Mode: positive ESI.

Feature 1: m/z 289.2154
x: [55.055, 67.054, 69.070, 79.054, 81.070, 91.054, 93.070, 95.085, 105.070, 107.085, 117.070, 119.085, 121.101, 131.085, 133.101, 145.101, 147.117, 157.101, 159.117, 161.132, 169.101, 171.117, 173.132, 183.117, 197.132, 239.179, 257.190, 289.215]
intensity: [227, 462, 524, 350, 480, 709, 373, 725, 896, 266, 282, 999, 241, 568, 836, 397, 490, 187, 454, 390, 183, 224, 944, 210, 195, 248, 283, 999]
assignment: ["C4H7+", "C5H7+", "C5H9+", "C6H7+", "C6H9+", "C7H7+ (C12H22O2 lost)", "C7H9+ (C12H20O2 lost)", "C7H11+ (C12H18O2 lost)", "C8H9+ (C11H20O2 lost)", "C8H11+ (C11H18O2 lost)", "C9H9+ (C10H20O2 lost)", "C9H11+ (C10H18O2 lost)", "C9H13+ (C10H16O2 lost)", "C10H11+ (C9H18O2 lost)", "C10H13+ (C9H16O2 lost)", "C11H13+ (C8H16O2 lost)", "C11H15+ (C8H14O2 lost)", "C12H13+ (C7H16O2 lost)", "C12H15+ (C7H14O2 lost)", "C12H17+ (C7H12O2 lost)", null, "C13H15+ (C6H14O2 lost)", "C13H17+ (C6H12O2 lost)", null, null, "C18H23+ (CH6O2 lost)", "C18H25O+ (CH4O lost)", "precursor"]
Best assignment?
Composition C19H29O2+; not identified further. (p = 1.00). Retention time: 4.6 min.

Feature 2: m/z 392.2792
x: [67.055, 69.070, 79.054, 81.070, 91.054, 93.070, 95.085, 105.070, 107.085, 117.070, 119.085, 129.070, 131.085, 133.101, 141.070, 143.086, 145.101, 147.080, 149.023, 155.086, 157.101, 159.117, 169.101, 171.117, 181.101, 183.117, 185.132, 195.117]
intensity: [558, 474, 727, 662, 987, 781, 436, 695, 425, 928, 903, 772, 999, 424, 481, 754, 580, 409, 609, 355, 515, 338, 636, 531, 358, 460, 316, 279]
assignment: ["C5H7+", "C5H9+", "C6H7+", "C6H9+", "C7H7+", "C7H9+", "C7H11+", "C8H9+", "C8H11+", "C9H9+", "C9H11+", "C10H9+", "C10H11+", "C10H13+", "C11H9+", "C11H11+", "C11H13+", "C10H11O+", "C8H5O3+", "C12H11+", "C12H13+", "C12H15+", "C13H13+", "C13H15+", "C14H13+", "C14H15+", "C14H17+", "C15H15+ (C8H23NO4 lost)"]
Best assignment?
Ion C23H38NO4+, likely [M+NH4]+ of C23H34O4; structure open. (p = 0.96). Retention time: 4.6 min.

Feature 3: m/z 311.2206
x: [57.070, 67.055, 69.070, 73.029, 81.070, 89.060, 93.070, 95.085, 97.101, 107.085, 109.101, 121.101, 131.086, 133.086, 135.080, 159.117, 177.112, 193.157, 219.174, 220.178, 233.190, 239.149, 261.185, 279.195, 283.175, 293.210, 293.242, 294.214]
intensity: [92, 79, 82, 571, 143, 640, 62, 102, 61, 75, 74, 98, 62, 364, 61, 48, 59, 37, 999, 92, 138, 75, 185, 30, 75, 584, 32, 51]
assignment: ["C4H9+", "C5H7+", "C5H9+", "C3H5O2+", "C6H9+", null, "C7H9+", "C7H11+", "C7H13+", "C8H11+", "C8H13+", "C9H13+ (C9H18O4 lost)", "C10H11+ (C8H20O4 lost)", null, "C9H11O+ (C9H20O3 lost)", "C12H15+ (C6H16O4 lost)", null, null, "C15H23O+ (C3H8O3 lost)", null, "C16H25O+ (C2H6O3 lost)", null, "C17H25O2+ (CH6O2 lost)", null, null, "C18H29O3+ (H2O lost)", null, null]
Which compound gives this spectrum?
Level 4: C18H31O4+. Retention time: 4.6 min.

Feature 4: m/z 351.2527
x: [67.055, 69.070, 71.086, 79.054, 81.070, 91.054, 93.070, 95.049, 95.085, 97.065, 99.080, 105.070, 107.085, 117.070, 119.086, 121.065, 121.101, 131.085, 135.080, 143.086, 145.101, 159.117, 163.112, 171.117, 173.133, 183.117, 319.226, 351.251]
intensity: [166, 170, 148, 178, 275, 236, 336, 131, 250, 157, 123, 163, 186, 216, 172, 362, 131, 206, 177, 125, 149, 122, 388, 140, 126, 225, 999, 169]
assignment: ["C5H7+", "C5H9+", "C5H11+", "C6H7+", "C6H9+", "C7H7+", "C7H9+", "C6H7O+", "C7H11+", "C6H9O+", "C6H11O+", "C8H9+", "C8H11+", "C9H9+", "C9H11+", "C8H9O+", "C9H13+", "C10H11+", "C9H11O+", "C11H11+", "C11H13+", "C12H15+ (C9H20O4 lost)", "C11H15O+ (C10H20O3 lost)", "C13H15+ (C8H20O4 lost)", "C13H17+ (C8H18O4 lost)", "C14H15+ (C7H20O4 lost)", "C20H31O3+ (CH4O lost)", "precursor"]
Annotation?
Ion C21H35O4+, likely [M+H]+ of C21H34O4; structure open. (p = 0.84). Retention time: 4.6 min.

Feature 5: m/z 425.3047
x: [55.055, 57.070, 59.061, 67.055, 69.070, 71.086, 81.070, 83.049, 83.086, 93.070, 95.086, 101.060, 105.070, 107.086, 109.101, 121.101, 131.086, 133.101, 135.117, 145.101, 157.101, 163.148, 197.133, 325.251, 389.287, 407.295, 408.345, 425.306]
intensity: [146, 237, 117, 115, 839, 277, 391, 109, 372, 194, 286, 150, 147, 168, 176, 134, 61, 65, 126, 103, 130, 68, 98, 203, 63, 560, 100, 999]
assignment: ["C4H7+", "C4H9+", null, "C5H7+", "C5H9+", "C5H11+", "C6H9+", "C5H7O+", "C6H11+", "C7H9+", "C7H11+", "C5H9O2+", "C8H9+", "C8H11+", "C8H13+", "C9H13+", "C10H11+", "C10H13+", "C10H15+", "C11H13+", "C12H13+", "C12H19+", "C15H17+", "C23H33O+ (C5H8O2 lost)", null, "C28H39O2+ (H2O lost)", null, "precursor"]
Which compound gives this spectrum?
Composition C28H41O3+; not identified further. (p = 1.00). Retention time: 4.6 min.

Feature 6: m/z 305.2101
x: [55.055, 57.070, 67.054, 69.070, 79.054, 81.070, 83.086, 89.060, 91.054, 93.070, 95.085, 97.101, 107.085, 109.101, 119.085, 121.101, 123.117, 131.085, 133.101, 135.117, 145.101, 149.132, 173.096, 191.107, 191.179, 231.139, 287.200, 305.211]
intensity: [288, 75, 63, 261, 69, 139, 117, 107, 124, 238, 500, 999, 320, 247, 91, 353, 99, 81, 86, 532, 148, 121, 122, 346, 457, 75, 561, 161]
assignment: ["C4H7+", "C4H9+", "C5H7+", "C5H9+", "C6H7+", "C6H9+", "C6H11+", null, "C7H7+", "C7H9+", "C7H11+", "C7H13+", "C8H11+ (C11H18O3 lost)", "C8H13+ (C11H16O3 lost)", "C9H11+ (C10H18O3 lost)", "C9H13+ (C10H16O3 lost)", "C9H15+ (C10H14O3 lost)", "C10H11+ (C9H18O3 lost)", "C10H13+ (C9H16O3 lost)", "C10H15+ (C9H14O3 lost)", "C11H13+ (C8H16O3 lost)", "C11H17+ (C8H12O3 lost)", "C12H13O+ (C7H16O2 lost)", "C12H15O2+ (C7H14O lost)", "C14H23+ (C5H6O3 lost)", "C15H19O2+ (C4H10O lost)", "C19H27O2+ (H2O lost)", "precursor"]
What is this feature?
Composition C19H29O3+; not identified further. (p = 1.00). Retention time: 4.7 min.

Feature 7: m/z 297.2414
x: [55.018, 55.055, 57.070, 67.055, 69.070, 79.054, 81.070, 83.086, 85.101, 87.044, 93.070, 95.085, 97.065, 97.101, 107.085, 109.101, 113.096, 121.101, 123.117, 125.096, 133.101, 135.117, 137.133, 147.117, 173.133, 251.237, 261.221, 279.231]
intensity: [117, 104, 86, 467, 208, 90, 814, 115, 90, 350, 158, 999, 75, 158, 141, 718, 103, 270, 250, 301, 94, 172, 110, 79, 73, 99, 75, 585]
assignment: ["C3H3O+", "C4H7+", "C4H9+", "C5H7+", "C5H9+", "C6H7+", "C6H9+", "C6H11+", "C6H13+", "C4H7O2+", "C7H9+", "C7H11+", "C6H9O+", "C7H13+", "C8H11+ (C10H22O3 lost)", "C8H13+ (C10H20O3 lost)", "C7H13O+ (C11H20O2 lost)", "C9H13+ (C9H20O3 lost)", "C9H15+ (C9H18O3 lost)", "C8H13O+ (C10H20O2 lost)", "C10H13+ (C8H20O3 lost)", "C10H15+ (C8H18O3 lost)", "C10H17+ (C8H16O3 lost)", "C11H15+ (C7H18O3 lost)", null, "C17H31O+ (CH2O2 lost)", "C18H29O+ (2 H2O lost)", "C18H31O2+ (H2O lost)"]
Best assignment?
Composition C18H33O3+; not identified further. (p = 1.00). Retention time: 4.7 min.

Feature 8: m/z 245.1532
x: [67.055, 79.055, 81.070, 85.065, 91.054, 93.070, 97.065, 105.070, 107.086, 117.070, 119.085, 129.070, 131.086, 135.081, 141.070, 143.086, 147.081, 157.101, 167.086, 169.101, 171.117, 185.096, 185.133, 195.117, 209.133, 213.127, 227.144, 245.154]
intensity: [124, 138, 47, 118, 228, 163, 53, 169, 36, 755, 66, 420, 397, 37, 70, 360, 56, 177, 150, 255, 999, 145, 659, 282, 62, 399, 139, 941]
assignment: ["C5H7+ (C11H14O2 lost)", "C6H7+ (C10H14O2 lost)", "C6H9+ (C10H12O2 lost)", "C5H9O+ (C11H12O lost)", "C7H7+ (C9H14O2 lost)", "C7H9+ (C9H12O2 lost)", "C6H9O+ (C10H12O lost)", "C8H9+ (C8H12O2 lost)", null, "C9H9+ (C7H12O2 lost)", "C9H11+ (C7H10O2 lost)", "C10H9+ (C6H12O2 lost)", "C10H11+ (C6H10O2 lost)", null, "C11H9+ (C5H12O2 lost)", "C11H11+ (C5H10O2 lost)", "C10H11O+ (C6H10O lost)", "C12H13+ (C4H8O2 lost)", "C13H11+ (C3H10O2 lost)", "C13H13+ (C3H8O2 lost)", "C13H15+ (C3H6O2 lost)", "C13H13O+ (C3H8O lost)", "C14H17+ (C2H4O2 lost)", "C15H15+ (CH6O2 lost)", "C16H17+ (2 H2O lost)", "C15H17O+ (CH4O lost)", "C16H19O+ (H2O lost)", "precursor"]
Which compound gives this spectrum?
Composition C16H21O2+; not identified further. (p = 1.00). Retention time: 4.7 min.

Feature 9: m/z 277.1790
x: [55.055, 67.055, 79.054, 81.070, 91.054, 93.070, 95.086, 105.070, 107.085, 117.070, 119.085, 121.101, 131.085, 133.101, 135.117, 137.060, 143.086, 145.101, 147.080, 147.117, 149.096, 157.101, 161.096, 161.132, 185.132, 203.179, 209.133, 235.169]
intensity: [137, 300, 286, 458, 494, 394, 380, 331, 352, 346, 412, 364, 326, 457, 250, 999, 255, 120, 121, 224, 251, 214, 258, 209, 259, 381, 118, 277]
assignment: ["C4H7+", "C5H7+", "C6H7+ (C11H18O3 lost)", "C6H9+ (C11H16O3 lost)", "C7H7+ (C10H18O3 lost)", "C7H9+ (C10H16O3 lost)", "C7H11+ (C10H14O3 lost)", "C8H9+ (C9H16O3 lost)", "C8H11+ (C9H14O3 lost)", "C9H9+ (C8H16O3 lost)", "C9H11+ (C8H14O3 lost)", "C9H13+ (C8H12O3 lost)", "C10H11+ (C7H14O3 lost)", "C10H13+ (C7H12O3 lost)", "C10H15+ (C7H10O3 lost)", "C8H9O2+ (C9H16O lost)", "C11H11+ (C6H14O3 lost)", "C11H13+ (C6H12O3 lost)", "C10H11O+ (C7H14O2 lost)", "C11H15+ (C6H10O3 lost)", "C10H13O+ (C7H12O2 lost)", "C12H13+ (C5H12O3 lost)", "C11H13O+ (C6H12O2 lost)", "C12H17+ (C5H8O3 lost)", "C14H17+ (C3H8O3 lost)", "C15H23+ (C2H2O3 lost)", "C16H17+ (CH8O3 lost)", "C15H23O2+ (C2H2O lost)"]
Best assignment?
Composition C17H25O3+; not identified further. (p = 1.00). Retention time: 4.7 min.

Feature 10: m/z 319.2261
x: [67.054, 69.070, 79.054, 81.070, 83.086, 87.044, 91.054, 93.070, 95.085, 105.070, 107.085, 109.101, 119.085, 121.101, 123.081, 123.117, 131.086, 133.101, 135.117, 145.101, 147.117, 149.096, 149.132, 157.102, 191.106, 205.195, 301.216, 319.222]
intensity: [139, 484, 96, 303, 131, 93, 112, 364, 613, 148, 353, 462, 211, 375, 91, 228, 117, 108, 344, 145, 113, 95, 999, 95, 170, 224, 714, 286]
assignment: ["C5H7+", "C5H9+", "C6H7+", "C6H9+", "C6H11+", "C4H7O2+", "C7H7+", "C7H9+", "C7H11+", "C8H9+", "C8H11+", "C8H13+", "C9H11+", "C9H13+ (C11H18O3 lost)", "C8H11O+ (C12H20O2 lost)", "C9H15+ (C11H16O3 lost)", "C10H11+ (C10H20O3 lost)", "C10H13+ (C10H18O3 lost)", "C10H15+ (C10H16O3 lost)", "C11H13+ (C9H18O3 lost)", "C11H15+ (C9H16O3 lost)", "C10H13O+ (C10H18O2 lost)", "C11H17+ (C9H14O3 lost)", "C12H13+ (C8H18O3 lost)", "C12H15O2+ (C8H16O lost)", "C15H25+ (C5H6O3 lost)", "C20H29O2+ (H2O lost)", null]
Which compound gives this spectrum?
Composition C20H31O3+; not identified further. (p = 1.00). Retention time: 4.8 min.

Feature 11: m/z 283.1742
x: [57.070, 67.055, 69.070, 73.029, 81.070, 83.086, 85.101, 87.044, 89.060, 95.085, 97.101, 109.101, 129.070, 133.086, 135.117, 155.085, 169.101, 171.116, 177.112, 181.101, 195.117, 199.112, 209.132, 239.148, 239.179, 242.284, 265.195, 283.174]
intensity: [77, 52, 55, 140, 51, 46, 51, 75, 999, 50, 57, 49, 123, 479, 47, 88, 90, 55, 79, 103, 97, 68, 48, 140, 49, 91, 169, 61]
assignment: ["C4H9+", "C5H7+", "C5H9+", "C3H5O2+", "C6H9+", "C6H11+", "C6H13+ (C6H14O7 lost)", "C4H7O2+ (C8H20O5 lost)", "C4H9O2+ (C8H18O5 lost)", "C7H11+ (C5H16O7 lost)", "C7H13+ (C5H14O7 lost)", "C8H13+ (C4H14O7 lost)", "C10H9+ (C2H18O7 lost)", "C6H13O3+ (C6H14O4 lost)", "C10H15+ (C2H12O7 lost)", null, null, null, "C8H17O4+ (C4H10O3 lost)", null, null, null, null, "C10H23O6+ (C2H4O lost)", null, null, null, "precursor"]
Identity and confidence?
Composition C12H27O7+; not identified further. May be an in-source fragment. (p = 0.98). Retention time: 4.8 min.

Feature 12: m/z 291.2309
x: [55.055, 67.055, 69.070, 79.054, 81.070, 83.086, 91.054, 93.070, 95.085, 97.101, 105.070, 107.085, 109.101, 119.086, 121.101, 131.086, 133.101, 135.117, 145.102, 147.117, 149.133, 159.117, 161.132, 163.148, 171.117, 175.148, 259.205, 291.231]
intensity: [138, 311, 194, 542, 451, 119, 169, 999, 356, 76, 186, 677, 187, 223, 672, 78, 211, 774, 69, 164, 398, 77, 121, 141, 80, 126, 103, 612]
assignment: ["C4H7+", "C5H7+", "C5H9+", "C6H7+", "C6H9+", "C6H11+", "C7H7+", "C7H9+ (C12H22O2 lost)", "C7H11+ (C12H20O2 lost)", "C7H13+ (C12H18O2 lost)", "C8H9+ (C11H22O2 lost)", "C8H11+ (C11H20O2 lost)", "C8H13+ (C11H18O2 lost)", "C9H11+ (C10H20O2 lost)", "C9H13+ (C10H18O2 lost)", "C10H11+ (C9H20O2 lost)", "C10H13+ (C9H18O2 lost)", "C10H15+ (C9H16O2 lost)", "C11H13+ (C8H18O2 lost)", "C11H15+ (C8H16O2 lost)", "C11H17+ (C8H14O2 lost)", "C12H15+ (C7H16O2 lost)", "C12H17+ (C7H14O2 lost)", "C12H19+ (C7H12O2 lost)", null, "C13H19+ (C6H12O2 lost)", "C18H27O+ (CH4O lost)", "precursor"]
Best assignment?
Composition C19H31O2+; not identified further. (p = 1.00). Retention time: 4.8 min.

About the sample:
Source given for the study: environmental samples
Mass spectrometer: Q Exactive
Preparation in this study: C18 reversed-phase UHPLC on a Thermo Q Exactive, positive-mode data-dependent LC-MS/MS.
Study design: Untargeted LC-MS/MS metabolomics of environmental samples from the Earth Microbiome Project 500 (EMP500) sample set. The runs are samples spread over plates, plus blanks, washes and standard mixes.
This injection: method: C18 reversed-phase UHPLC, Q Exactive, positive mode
Dataset: EMP 500 Metabolomics
Tags: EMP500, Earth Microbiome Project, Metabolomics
